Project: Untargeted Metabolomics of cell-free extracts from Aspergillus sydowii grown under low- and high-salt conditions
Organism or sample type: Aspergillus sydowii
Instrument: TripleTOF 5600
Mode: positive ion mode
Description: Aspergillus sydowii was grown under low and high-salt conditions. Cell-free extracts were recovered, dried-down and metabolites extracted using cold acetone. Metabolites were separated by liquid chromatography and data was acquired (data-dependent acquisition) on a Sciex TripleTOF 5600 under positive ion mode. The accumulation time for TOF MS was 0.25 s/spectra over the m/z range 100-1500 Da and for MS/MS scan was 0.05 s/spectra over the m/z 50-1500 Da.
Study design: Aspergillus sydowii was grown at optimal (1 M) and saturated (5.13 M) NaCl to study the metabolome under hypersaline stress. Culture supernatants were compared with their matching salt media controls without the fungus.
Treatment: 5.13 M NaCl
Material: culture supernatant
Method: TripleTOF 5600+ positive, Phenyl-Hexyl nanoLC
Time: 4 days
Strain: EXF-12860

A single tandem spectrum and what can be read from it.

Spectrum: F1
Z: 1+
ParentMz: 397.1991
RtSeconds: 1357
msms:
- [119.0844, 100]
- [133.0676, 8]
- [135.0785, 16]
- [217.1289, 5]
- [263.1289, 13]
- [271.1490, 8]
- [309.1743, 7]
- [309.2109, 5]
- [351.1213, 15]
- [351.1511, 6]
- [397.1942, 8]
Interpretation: The ion is C24H29O5+. Another ion of the same compound would help confirm this.
Peak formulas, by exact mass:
  119.0844 = C9H11+
  263.1289 = C15H19O4+
  271.1490 = C21H19+
